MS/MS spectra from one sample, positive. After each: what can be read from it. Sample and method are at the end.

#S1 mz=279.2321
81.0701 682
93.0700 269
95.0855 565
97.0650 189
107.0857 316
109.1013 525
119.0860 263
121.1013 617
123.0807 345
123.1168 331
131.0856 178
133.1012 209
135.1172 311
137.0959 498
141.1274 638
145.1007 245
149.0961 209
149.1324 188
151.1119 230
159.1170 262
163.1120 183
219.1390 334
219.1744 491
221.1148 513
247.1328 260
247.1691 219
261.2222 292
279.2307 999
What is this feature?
Composition C18H31O2+; not identified further. Elutes at 616 s.
Peak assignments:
  279.2307: C18H31O2+ (precursor)
  261.2222: C18H29O+ loss of H2O
  219.1744: C15H23O+ loss of C3H8O
  163.1120: C11H15O+
  151.1119: C10H15O+
  149.1324: C11H17+
  149.0961: C10H13O+
  145.1007: C11H13+
  141.1274: C9H17O+
  137.0959: C9H13O+
  135.1172: C10H15+
  133.1012: C10H13+
  131.0856: C10H11+
  123.1168: C9H15+
  123.0807: C8H11O+
  121.1013: C9H13+
  119.0860: C9H11+
  109.1013: C8H13+
  107.0857: C8H11+
  97.0650: C6H9O+
  95.0855: C7H11+
  93.0700: C7H9+
  81.0701: C6H9+

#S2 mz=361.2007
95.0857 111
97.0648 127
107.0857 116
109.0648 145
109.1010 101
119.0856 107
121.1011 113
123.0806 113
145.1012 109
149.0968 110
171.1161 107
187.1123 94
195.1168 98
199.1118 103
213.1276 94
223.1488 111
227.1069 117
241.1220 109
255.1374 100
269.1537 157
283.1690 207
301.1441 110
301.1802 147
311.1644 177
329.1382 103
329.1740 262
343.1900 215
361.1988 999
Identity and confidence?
Unassigned. Elutes at 586 s.

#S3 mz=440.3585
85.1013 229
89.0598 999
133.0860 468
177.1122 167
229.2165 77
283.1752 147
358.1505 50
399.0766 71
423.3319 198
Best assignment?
Likely formula C22H46O7 ([M+NH4]+, ion C22H50NO7+). Class: Organooxygen compounds. Elutes at 620 s.
Peak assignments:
  423.3319: C22H47O7+ loss of NH3
  283.1752: C12H27O7+
  229.2165: C14H29O2+
  177.1122: C8H17O4+
  133.0860: C6H13O3+
  89.0598: C4H9O2+
  85.1013: C6H13+
Structure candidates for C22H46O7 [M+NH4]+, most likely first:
  CCCCCCCCCCOCCOCCOCCOCCOCCOCCO, p=45%
  CC(C)CCCCCCCOCCOCCOCCOCCOCCOCCO, p=6%
  not listed, p=49%

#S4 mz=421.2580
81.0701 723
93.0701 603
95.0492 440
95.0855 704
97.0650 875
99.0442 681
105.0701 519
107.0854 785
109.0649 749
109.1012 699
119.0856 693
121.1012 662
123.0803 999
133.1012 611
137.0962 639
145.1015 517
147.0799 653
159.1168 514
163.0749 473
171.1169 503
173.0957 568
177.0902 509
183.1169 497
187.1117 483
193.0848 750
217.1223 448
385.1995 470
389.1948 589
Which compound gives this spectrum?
Tentative composition C24H37O6+. Elutes at 592 s.
Peak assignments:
  217.1223: C14H17O2+
  187.1117: C13H15O+
  183.1169: C14H15+
  177.0902: C11H13O2+
  173.0957: C12H13O+
  171.1169: C13H15+
  163.0749: C10H11O2+
  159.1168: C12H15+
  147.0799: C10H11O+
  145.1015: C11H13+
  137.0962: C9H13O+
  133.1012: C10H13+
  123.0803: C8H11O+
  121.1012: C9H13+
  119.0856: C9H11+
  109.1012: C8H13+
  109.0649: C7H9O+
  107.0854: C8H11+
  105.0701: C8H9+
  99.0442: C5H7O2+
  97.0650: C6H9O+
  95.0855: C7H11+
  95.0492: C6H7O+
  93.0701: C7H9+
  81.0701: C6H9+

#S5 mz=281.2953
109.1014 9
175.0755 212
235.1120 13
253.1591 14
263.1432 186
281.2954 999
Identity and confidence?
Unknown. Elutes at 618 s.

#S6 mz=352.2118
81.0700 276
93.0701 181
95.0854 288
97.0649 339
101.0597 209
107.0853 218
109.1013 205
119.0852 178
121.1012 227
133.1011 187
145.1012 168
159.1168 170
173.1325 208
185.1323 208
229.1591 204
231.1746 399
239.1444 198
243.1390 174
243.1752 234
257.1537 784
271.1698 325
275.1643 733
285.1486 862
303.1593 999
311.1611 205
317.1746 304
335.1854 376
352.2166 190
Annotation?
Likely formula C19H26O5 ([M+NH4]+, ion C19H30NO5+). Elutes at 593 s.
Peak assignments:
  335.1854: C19H27O5+ loss of NH3
  317.1746: C19H25O4+ loss of H2O + NH3
  303.1593: C18H23O4+ loss of CH7NO
  285.1486: C18H21O3+ loss of CH9NO2
  275.1643: C17H23O3+ loss of C2H7NO2
  271.1698: C18H23O2+ loss of CH7NO3
  257.1537: C17H21O2+ loss of C2H9NO3
  243.1752: C17H23O+
  243.1390: C16H19O2+
  231.1746: C16H23O+
  229.1591: C16H21O+
  185.1323: C14H17+
  173.1325: C13H17+
  159.1168: C12H15+
  145.1012: C11H13+
  133.1011: C10H13+
  121.1012: C9H13+
  119.0852: C9H11+
  109.1013: C8H13+
  107.0853: C8H11+
  101.0597: C5H9O2+
  97.0649: C6H9O+
  95.0854: C7H11+
  93.0701: C7H9+
  81.0700: C6H9+

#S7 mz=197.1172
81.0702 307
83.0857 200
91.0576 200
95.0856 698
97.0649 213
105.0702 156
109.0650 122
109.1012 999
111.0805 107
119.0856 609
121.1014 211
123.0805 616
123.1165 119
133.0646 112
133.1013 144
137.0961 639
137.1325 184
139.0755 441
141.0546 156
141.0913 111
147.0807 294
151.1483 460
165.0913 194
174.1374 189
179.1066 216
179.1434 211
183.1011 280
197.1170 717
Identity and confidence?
Composition C11H17O3+; not identified further. Elutes at 604 s.
Peak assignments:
  197.1170: C11H17O3+ (precursor)
  183.1011: C10H15O3+ loss of CH2
  179.1066: C11H15O2+ loss of H2O
  165.0913: C10H13O2+ loss of CH4O
  147.0807: C10H11O+ loss of CH6O2
  141.0913: C8H13O2+ loss of C3H4O
  141.0546: C7H9O3+ loss of C4H8
  139.0755: C8H11O2+ loss of C3H6O
  137.0961: C9H13O+ loss of C2H4O2
  133.1013: C10H13+ loss of CH2O2 + H2O
  133.0646: C9H9O+ loss of C2H8O2
  123.1165: C9H15+ loss of C2H2O3
  123.0805: C8H11O+ loss of C3H6O2
  121.1014: C9H13+ loss of C2H4O3
  119.0856: C9H11+ loss of C2H6O3
  111.0805: C7H11O+ loss of C4H6O2
  109.1012: C8H13+ loss of C3H4O3
  109.0650: C7H9O+ loss of C4H8O2
  105.0702: C8H9+ loss of C3H8O3
  97.0649: C6H9O+
  95.0856: C7H11+
  83.0857: C6H11+
  81.0702: C6H9+

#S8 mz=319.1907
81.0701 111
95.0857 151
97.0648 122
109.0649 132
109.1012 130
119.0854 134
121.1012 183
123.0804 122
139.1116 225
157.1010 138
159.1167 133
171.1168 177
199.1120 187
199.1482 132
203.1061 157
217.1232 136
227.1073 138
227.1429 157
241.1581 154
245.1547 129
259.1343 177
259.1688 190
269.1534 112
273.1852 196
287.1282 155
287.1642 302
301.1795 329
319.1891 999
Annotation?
Composition C19H27O4+; not identified further. Elutes at 586 s.
Peak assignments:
  319.1891: C19H27O4+ (precursor)
  301.1795: C19H25O3+ loss of H2O
  287.1642: C18H23O3+ loss of CH4O
  273.1852: C18H25O2+ loss of CH2O2
  269.1534: C18H21O2+ loss of CH6O2
  259.1688: C17H23O2+ loss of C2H4O2
  245.1547: C16H21O2+ loss of C3H6O2
  241.1581: C17H21O+ loss of C2H6O3
  227.1429: C16H19O+ loss of C3H8O3
  217.1232: C14H17O2+
  203.1061: C13H15O2+
  199.1482: C15H19+
  199.1120: C14H15O+
  171.1168: C13H15+
  159.1167: C12H15+
  157.1010: C12H13+
  139.1116: C9H15O+
  123.0804: C8H11O+
  121.1012: C9H13+
  119.0854: C9H11+
  109.1012: C8H13+
  109.0649: C7H9O+
  97.0648: C6H9O+
  95.0857: C7H11+
  81.0701: C6H9+

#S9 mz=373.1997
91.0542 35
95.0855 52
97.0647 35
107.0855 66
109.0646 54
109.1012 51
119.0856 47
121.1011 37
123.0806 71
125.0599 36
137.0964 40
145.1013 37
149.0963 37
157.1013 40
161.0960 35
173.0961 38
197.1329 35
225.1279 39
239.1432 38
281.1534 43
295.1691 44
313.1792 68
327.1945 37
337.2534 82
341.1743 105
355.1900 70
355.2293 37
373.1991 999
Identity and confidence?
Composition C22H29O5+; not identified further. Elutes at 597 s.
Peak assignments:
  373.1991: C22H29O5+ (precursor)
  355.1900: C22H27O4+ loss of H2O
  341.1743: C21H25O4+ loss of CH4O
  313.1792: C20H25O3+ loss of C2H4O2
  295.1691: C20H23O2+ loss of C2H6O3
  281.1534: C19H21O2+ loss of C3H8O3
  239.1432: C17H19O+
  225.1279: C16H17O+
  197.1329: C15H17+
  173.0961: C12H13O+
  161.0960: C11H13O+
  157.1013: C12H13+
  149.0963: C10H13O+
  145.1013: C11H13+
  137.0964: C9H13O+
  125.0599: C7H9O2+
  123.0806: C8H11O+
  121.1011: C9H13+
  119.0856: C9H11+
  109.1012: C8H13+
  109.0646: C7H9O+
  107.0855: C8H11+
  97.0647: C6H9O+
  95.0855: C7H11+
  91.0542: C7H7+

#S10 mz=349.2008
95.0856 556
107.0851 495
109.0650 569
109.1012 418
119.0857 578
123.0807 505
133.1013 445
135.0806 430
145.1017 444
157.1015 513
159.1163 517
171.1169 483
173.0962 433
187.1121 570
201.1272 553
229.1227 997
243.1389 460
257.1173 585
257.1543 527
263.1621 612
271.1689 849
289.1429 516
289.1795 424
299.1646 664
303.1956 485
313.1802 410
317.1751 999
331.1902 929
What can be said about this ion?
Not annotated. Elutes at 585 s.

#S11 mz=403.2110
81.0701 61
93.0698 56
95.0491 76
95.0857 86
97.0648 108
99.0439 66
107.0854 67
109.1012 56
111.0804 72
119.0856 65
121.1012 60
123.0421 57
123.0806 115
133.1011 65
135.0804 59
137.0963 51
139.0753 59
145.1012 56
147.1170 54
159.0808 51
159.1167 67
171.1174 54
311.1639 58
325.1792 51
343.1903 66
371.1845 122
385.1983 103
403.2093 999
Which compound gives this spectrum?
Not annotated. Elutes at 585 s.

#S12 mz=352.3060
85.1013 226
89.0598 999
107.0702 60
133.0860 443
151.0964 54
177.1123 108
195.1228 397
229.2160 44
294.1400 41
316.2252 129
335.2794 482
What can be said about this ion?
Likely formula C18H38O5 ([M+NH4]+, ion C18H42NO5+). Class: Organooxygen compounds. Elutes at 623 s.
Peak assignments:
  335.2794: C18H39O5+ loss of NH3
  195.1228: C8H19O5+
  151.0964: C6H15O4+
  107.0702: C4H11O3+
  85.1013: C6H13+
Structure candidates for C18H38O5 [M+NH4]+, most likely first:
  2-[2-[2-(2-decoxyethoxy)ethoxy]ethoxy]ethanol, CCCCCCCCCCOCCOCCOCCOCCO, p=37%
  2-[2-[2-[2-(8-methylnonoxy)ethoxy]ethoxy]ethoxy]ethanol, CC(C)CCCCCCCOCCOCCOCCOCCO, p=5%
  not listed, p=58%

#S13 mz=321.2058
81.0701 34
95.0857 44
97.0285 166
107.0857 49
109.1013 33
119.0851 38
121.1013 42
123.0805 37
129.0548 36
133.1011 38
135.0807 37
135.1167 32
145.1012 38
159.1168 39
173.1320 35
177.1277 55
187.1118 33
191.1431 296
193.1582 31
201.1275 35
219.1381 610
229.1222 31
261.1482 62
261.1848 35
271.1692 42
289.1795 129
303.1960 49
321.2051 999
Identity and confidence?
Composition C19H29O4+; not identified further. Elutes at 610 s.
Peak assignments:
  321.2051: C19H29O4+ (precursor)
  303.1960: C19H27O3+ loss of H2O
  289.1795: C18H25O3+ loss of CH4O
  271.1692: C18H23O2+ loss of CH6O2
  261.1848: C17H25O2+ loss of C2H4O2
  261.1482: C16H21O3+ loss of C3H8O
  219.1381: C14H19O2+
  201.1275: C14H17O+
  193.1582: C13H21O+
  191.1431: C13H19O+
  187.1118: C13H15O+
  177.1277: C12H17O+
  173.1320: C13H17+
  159.1168: C12H15+
  145.1012: C11H13+
  135.1167: C10H15+
  135.0807: C9H11O+
  133.1011: C10H13+
  129.0548: C6H9O3+
  123.0805: C8H11O+
  121.1013: C9H13+
  119.0851: C9H11+
  109.1013: C8H13+
  107.0857: C8H11+
  97.0285: C5H5O2+
  95.0857: C7H11+
  81.0701: C6H9+

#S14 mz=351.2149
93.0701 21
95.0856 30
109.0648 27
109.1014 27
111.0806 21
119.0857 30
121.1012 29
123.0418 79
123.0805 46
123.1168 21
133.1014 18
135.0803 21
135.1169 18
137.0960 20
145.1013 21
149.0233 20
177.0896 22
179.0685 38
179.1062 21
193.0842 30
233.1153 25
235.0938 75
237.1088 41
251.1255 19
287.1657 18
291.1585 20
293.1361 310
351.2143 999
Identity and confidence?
Likely formula C18H32O5 ([M+Na]+, ion C18H32NaO5+). Another ion of the same compound would help confirm this. Elutes at 617 s.
Peak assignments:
  351.2143: C18H32NaO5+ (precursor)
  293.1361: C14H22NaO5+ loss of C4H10
  251.1255: C12H20NaO4+
  235.0938: C11H16NaO4+
  233.1153: C12H18NaO3+
  193.0842: C9H14NaO3+
  179.1062: C11H15O2+
  179.0685: C8H12NaO3+
  177.0896: C9H14NaO2+
  145.1013: C11H13+
  137.0960: C9H13O+
  135.1169: C10H15+
  135.0803: C9H11O+
  133.1014: C10H13+
  123.1168: C9H15+
  123.0805: C8H11O+
  123.0418: C5H8NaO2+
  121.1012: C9H13+
  119.0857: C9H11+
  111.0806: C7H11O+
  109.1014: C8H13+
  109.0648: C7H9O+
  95.0856: C7H11+
  93.0701: C7H9+

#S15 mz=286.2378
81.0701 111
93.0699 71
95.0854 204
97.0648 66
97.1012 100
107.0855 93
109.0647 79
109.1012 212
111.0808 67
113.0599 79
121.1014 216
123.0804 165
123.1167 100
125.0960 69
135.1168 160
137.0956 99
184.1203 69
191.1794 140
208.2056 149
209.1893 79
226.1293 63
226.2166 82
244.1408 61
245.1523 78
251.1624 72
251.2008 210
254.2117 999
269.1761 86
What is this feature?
Composition C16H32NO3+; not identified further. Elutes at 601 s.
Peak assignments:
  254.2117: C15H28NO2+ loss of CH4O
  251.2008: C16H27O2+ loss of H2O + NH3
  226.2166: C14H28NO+ loss of C2H4O2
  209.1893: C14H25O+ loss of C2H7NO2
  208.2056: C14H26N+ loss of C2H6O3
  191.1794: C14H23+ loss of C2H9NO3
  137.0956: C9H13O+
  135.1168: C10H15+
  125.0960: C8H13O+
  123.1167: C9H15+
  123.0804: C8H11O+
  121.1014: C9H13+
  113.0599: C6H9O2+
  111.0808: C7H11O+
  109.1012: C8H13+
  109.0647: C7H9O+
  107.0855: C8H11+
  97.1012: C7H13+
  97.0648: C6H9O+
  95.0854: C7H11+
  93.0699: C7H9+
  81.0701: C6H9+

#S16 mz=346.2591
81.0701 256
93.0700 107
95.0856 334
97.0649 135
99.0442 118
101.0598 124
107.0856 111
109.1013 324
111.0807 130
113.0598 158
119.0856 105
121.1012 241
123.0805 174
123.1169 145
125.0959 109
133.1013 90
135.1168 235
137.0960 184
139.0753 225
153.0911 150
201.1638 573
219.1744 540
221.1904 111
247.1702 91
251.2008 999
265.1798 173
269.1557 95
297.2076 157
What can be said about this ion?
Likely formula C18H32O5 ([M+NH4]+, ion C18H36NO5+). Elutes at 617 s.
Peak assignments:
  265.1798: C16H25O3+ loss of C2H11NO2
  251.2008: C16H27O2+ loss of C2H9NO3
  247.1702: C16H23O2+ loss of C2H13NO3
  221.1904: C15H25O+
  219.1744: C15H23O+
  201.1638: C15H21+
  153.0911: C9H13O2+
  139.0753: C8H11O2+
  137.0960: C9H13O+
  135.1168: C10H15+
  133.1013: C10H13+
  125.0959: C8H13O+
  123.1169: C9H15+
  123.0805: C8H11O+
  121.1012: C9H13+
  119.0856: C9H11+
  113.0598: C6H9O2+
  111.0807: C7H11O+
  109.1013: C8H13+
  107.0856: C8H11+
  101.0598: C5H9O2+
  99.0442: C5H7O2+
  97.0649: C6H9O+
  95.0856: C7H11+
  93.0700: C7H9+
  81.0701: C6H9+

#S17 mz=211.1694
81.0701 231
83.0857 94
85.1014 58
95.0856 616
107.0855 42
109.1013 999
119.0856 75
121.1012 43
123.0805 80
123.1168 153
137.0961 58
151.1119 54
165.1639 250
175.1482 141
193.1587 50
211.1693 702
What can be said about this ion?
Composition C13H23O2+; not identified further. Elutes at 597 s.
Peak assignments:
  211.1693: C13H23O2+ (precursor)
  193.1587: C13H21O+ loss of H2O
  175.1482: C13H19+ loss of 2 H2O
  165.1639: C12H21+ loss of CH2O2
  151.1119: C10H15O+ loss of C3H8O
  137.0961: C9H13O+ loss of C4H10O
  123.1168: C9H15+ loss of C4H8O2
  123.0805: C8H11O+ loss of C5H12O
  121.1012: C9H13+ loss of C4H10O2
  109.1013: C8H13+
  107.0855: C8H11+
  95.0856: C7H11+
  85.1014: C6H13+
  83.0857: C6H11+
  81.0701: C6H9+

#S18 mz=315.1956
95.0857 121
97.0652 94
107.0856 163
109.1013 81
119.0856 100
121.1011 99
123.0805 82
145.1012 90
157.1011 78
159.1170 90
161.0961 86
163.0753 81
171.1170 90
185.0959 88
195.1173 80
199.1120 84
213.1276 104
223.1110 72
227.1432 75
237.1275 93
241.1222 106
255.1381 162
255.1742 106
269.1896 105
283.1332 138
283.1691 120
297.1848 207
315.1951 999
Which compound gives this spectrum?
Composition C20H27O3+; not identified further. Elutes at 604 s.
Peak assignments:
  315.1951: C20H27O3+ (precursor)
  297.1848: C20H25O2+ loss of H2O
  283.1691: C19H23O2+ loss of CH4O
  269.1896: C19H25O+ loss of CH2O2
  255.1742: C18H23O+ loss of C2H4O2
  255.1381: C17H19O2+ loss of C3H8O
  241.1222: C16H17O2+ loss of C4H10O
  237.1275: C17H17O+ loss of C3H10O2
  227.1432: C16H19O+ loss of C4H8O2
  213.1276: C15H17O+
  199.1120: C14H15O+
  195.1173: C15H15+
  185.0959: C13H13O+
  171.1170: C13H15+
  163.0753: C10H11O2+
  161.0961: C11H13O+
  159.1170: C12H15+
  157.1011: C12H13+
  145.1012: C11H13+
  123.0805: C8H11O+
  121.1011: C9H13+
  119.0856: C9H11+
  109.1013: C8H13+
  107.0856: C8H11+
  97.0652: C6H9O+
  95.0857: C7H11+

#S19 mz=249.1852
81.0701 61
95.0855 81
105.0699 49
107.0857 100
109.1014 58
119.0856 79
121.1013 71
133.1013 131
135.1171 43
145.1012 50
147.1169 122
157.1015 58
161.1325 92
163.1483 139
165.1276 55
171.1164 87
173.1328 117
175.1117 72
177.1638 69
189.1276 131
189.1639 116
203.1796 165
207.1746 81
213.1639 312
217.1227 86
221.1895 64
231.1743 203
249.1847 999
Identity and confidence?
Composition C16H25O2+; not identified further. Elutes at 595 s.
Peak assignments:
  249.1847: C16H25O2+ (precursor)
  231.1743: C16H23O+ loss of H2O
  221.1895: C15H25O+ loss of CO
  213.1639: C16H21+ loss of 2 H2O
  207.1746: C14H23O+ loss of C2H2O
  203.1796: C15H23+ loss of CH2O2
  189.1639: C14H21+ loss of C2H4O2
  189.1276: C13H17O+ loss of C3H8O
  177.1638: C13H21+ loss of C3H4O2
  175.1117: C12H15O+ loss of C4H10O
  173.1328: C13H17+ loss of C3H8O2
  171.1164: C13H15+ loss of C3H10O2
  165.1276: C11H17O+ loss of C5H8O
  163.1483: C12H19+ loss of C4H6O2
  161.1325: C12H17+ loss of C4H8O2
  147.1169: C11H15+
  145.1012: C11H13+
  135.1171: C10H15+
  133.1013: C10H13+
  121.1013: C9H13+
  119.0856: C9H11+
  109.1014: C8H13+
  107.0857: C8H11+
  105.0699: C8H9+
  95.0855: C7H11+
  81.0701: C6H9+

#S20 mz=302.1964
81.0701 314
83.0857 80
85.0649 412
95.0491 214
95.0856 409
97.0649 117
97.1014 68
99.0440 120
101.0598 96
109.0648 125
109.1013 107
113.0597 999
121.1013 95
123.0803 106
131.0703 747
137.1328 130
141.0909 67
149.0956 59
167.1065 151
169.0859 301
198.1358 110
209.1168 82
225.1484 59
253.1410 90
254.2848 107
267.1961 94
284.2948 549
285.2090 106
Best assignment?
Likely formula C15H24O5 ([M+NH4]+, ion C15H28NO5+). Elutes at 600 s.
Peak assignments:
  225.1484: C13H21O3+ loss of C2H7NO2
  209.1168: C12H17O3+ loss of C3H11NO2
  169.0859: C9H13O3+
  167.1065: C10H15O2+
  149.0956: C10H13O+
  141.0909: C8H13O2+
  137.1328: C10H17+
  131.0703: C6H11O3+
  123.0803: C8H11O+
  121.1013: C9H13+
  113.0597: C6H9O2+
  109.1013: C8H13+
  109.0648: C7H9O+
  101.0598: C5H9O2+
  99.0440: C5H7O2+
  97.1014: C7H13+
  97.0649: C6H9O+
  95.0856: C7H11+
  95.0491: C6H7O+
  85.0649: C5H9O+
  83.0857: C6H11+
  81.0701: C6H9+

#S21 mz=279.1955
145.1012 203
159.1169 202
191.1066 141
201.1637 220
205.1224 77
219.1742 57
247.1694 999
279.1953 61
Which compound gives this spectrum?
Composition C17H27O3+; not identified further. Elutes at 622 s.
Peak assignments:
  279.1953: C17H27O3+ (precursor)
  247.1694: C16H23O2+ loss of CH4O
  219.1742: C15H23O+ loss of C2H4O2
  205.1224: C13H17O2+ loss of C4H10O
  201.1637: C15H21+ loss of C2H6O3
  191.1066: C12H15O2+ loss of C5H12O
  159.1169: C12H15+
  145.1012: C11H13+

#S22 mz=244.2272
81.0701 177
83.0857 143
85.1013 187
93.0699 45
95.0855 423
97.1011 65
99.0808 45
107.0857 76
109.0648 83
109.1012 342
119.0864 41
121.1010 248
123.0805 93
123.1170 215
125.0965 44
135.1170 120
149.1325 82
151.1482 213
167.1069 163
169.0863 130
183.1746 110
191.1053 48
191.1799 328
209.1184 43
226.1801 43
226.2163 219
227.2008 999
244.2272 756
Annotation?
Composition C14H30NO2+; not identified further. Elutes at 590 s.
Peak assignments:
  244.2272: C14H30NO2+ (precursor)
  227.2008: C14H27O2+ loss of NH3
  226.2163: C14H28NO+ loss of H2O
  191.1799: C14H23+ loss of 2 H2O + NH3
  183.1746: C12H23O+ loss of C2H7NO
  151.1482: C11H19+ loss of C3H11NO2
  149.1325: C11H17+ loss of C3H13NO2
  125.0965: C8H13O+
  123.1170: C9H15+
  123.0805: C8H11O+
  121.1010: C9H13+
  119.0864: C9H11+
  109.1012: C8H13+
  109.0648: C7H9O+
  107.0857: C8H11+
  99.0808: C6H11O+
  97.1011: C7H13+
  95.0855: C7H11+
  93.0699: C7H9+
  85.1013: C6H13+
  83.0857: C6H11+
  81.0701: C6H9+

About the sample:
Source given for the study: environmental samples
Mass spectrometer: Q Exactive
Sample: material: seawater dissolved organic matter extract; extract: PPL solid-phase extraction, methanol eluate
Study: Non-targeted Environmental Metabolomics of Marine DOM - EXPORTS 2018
